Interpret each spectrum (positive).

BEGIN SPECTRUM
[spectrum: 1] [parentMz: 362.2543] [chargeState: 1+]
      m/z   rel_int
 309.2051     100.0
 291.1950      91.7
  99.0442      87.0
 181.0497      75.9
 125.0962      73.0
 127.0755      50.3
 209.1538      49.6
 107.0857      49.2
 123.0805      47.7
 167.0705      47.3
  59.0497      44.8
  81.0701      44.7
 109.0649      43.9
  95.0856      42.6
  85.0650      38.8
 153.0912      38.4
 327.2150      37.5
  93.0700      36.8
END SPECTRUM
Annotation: Likely formula C18H32O6 ([M+NH4]+, ion C18H36NO6+). (p = 0.98). Retention 171 s.
Chance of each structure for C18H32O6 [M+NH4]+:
  delta14-10-PhytoF, CCC(O)C=CC1OC(C(O)CCCCCCCC(=O)O)CC1O 0.06
  delta14-9-PhytoF, CCC(O)C=CC(O)C1CC(O)C(CCCCCCCC(=O)O)O1 0.05
  FA 18:2+4O, CCC(O)C1CC(O)C(C=CC(O)CCCCCCCC(=O)O)O1 0.04
  not listed 0.85

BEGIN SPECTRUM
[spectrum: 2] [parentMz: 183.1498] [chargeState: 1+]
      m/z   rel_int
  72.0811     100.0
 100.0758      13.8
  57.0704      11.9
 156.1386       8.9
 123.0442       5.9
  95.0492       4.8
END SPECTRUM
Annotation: Likely formula C10H18N2O ([M+H]+, ion C10H19N2O+). (p = 0.98). Retention 173 s.

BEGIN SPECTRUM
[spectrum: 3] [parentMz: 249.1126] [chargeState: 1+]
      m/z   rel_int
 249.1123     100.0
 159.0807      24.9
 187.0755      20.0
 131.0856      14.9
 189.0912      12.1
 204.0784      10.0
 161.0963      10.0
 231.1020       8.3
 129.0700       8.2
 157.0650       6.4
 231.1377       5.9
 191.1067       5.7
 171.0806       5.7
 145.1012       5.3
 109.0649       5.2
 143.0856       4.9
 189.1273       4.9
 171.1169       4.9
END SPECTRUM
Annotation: Ion formula C14H17O4+; adduct and structure open. (p = 1.00). Retention 174 s.

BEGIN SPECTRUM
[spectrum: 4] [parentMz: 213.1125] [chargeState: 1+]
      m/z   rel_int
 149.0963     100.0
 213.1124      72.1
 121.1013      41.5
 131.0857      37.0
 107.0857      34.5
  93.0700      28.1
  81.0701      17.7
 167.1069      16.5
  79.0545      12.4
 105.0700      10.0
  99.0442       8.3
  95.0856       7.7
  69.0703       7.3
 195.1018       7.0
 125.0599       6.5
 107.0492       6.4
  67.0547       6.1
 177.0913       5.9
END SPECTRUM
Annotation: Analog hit: FA 12:2;O2 | [M+H]+ | delta -16.0313 | -CH4. Likely C11H16O4, observed as [M+H]+. Treat the relationship as a lead only. Retention 174 s.

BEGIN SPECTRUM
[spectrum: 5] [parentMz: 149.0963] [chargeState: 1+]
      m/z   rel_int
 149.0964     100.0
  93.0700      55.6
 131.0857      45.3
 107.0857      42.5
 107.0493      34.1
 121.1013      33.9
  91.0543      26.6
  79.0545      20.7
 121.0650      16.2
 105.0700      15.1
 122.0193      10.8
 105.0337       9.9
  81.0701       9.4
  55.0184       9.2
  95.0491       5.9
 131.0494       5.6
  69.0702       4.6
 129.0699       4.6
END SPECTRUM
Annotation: Ion formula C10H13O+; adduct and structure open. (p = 1.00). Retention 175 s.

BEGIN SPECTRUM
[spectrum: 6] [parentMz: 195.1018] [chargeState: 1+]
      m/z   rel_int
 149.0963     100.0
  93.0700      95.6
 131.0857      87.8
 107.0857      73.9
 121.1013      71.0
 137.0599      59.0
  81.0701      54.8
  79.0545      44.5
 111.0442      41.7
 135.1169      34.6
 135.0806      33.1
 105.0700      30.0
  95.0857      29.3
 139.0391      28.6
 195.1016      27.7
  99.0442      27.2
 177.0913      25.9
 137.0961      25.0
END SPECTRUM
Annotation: Ion formula C11H15O3+; adduct and structure open. (p = 1.00). Retention 175 s.

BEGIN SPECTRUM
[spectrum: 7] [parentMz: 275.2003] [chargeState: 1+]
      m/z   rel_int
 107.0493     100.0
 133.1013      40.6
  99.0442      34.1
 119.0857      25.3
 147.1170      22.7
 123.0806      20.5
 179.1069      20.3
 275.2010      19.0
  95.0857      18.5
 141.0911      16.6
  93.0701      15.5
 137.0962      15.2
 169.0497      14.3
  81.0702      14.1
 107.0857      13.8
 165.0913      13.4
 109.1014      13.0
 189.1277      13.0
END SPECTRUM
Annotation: Ion formula C18H27O2+; adduct and structure open. (p = 1.00). Retention 175 s.

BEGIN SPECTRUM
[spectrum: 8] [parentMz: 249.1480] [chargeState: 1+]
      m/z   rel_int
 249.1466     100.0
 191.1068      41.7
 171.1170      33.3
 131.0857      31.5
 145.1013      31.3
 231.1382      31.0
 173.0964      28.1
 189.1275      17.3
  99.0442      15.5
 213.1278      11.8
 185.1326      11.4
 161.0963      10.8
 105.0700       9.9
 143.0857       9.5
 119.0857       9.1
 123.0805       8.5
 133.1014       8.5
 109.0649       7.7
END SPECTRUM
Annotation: No confident match or formula. Retention 177 s.

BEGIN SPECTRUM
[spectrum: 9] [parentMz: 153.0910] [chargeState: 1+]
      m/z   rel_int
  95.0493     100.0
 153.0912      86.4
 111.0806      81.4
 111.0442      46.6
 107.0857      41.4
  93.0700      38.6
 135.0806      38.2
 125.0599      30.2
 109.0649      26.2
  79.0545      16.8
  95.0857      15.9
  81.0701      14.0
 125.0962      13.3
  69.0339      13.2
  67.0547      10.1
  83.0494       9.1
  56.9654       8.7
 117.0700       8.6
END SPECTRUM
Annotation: Ion formula C9H13O2+; adduct and structure open. (p = 1.00). Retention 178 s.

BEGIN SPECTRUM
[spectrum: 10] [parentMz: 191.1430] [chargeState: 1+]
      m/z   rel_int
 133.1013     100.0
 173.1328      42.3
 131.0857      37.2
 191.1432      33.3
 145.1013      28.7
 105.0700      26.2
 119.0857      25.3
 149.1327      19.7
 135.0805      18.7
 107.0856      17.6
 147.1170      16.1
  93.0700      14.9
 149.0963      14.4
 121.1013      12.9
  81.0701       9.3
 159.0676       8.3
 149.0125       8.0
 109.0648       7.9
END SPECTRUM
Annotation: Ion formula C13H19O+; adduct and structure open. (p = 1.00). Retention 178 s.

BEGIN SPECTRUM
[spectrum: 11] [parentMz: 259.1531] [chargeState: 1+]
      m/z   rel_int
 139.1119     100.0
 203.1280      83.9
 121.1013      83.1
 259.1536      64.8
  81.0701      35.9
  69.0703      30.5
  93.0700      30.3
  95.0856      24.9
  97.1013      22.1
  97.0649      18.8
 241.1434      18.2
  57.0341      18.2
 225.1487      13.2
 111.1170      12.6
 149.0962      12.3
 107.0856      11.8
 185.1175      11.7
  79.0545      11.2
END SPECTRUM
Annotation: Ion formula probably C13H23O5+. (p = 0.88). Retention 178 s.
Chance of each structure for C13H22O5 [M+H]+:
  10-(oxiran-2-ylmethoxy)-10-oxodecanoic acid, O=C(O)CCCCCCCCC(=O)OCC1CO1 0.25
  not listed 0.75

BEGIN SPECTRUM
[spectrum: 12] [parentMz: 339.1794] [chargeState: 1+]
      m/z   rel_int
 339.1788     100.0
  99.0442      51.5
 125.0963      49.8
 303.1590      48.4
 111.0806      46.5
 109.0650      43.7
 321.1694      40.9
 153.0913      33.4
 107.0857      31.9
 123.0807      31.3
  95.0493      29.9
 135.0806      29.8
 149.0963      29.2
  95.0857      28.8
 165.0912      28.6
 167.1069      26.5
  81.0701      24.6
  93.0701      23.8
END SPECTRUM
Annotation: Ion formula C18H27O6+; adduct and structure open. (p = 0.99). Retention 179 s.

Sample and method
Species: Homo sapiens
Acquired on: Q Exactive
Preparation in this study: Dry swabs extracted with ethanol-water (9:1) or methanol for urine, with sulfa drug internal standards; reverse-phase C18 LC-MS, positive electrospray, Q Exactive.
Method: C18 positive ESI, Q Exactive
Material: anal region
Clinical group: healthy
Extract: ethanol-water (9:1)
Project: Amerindians UrbanizationGradient
Keywords: feces, urine, skin, urban
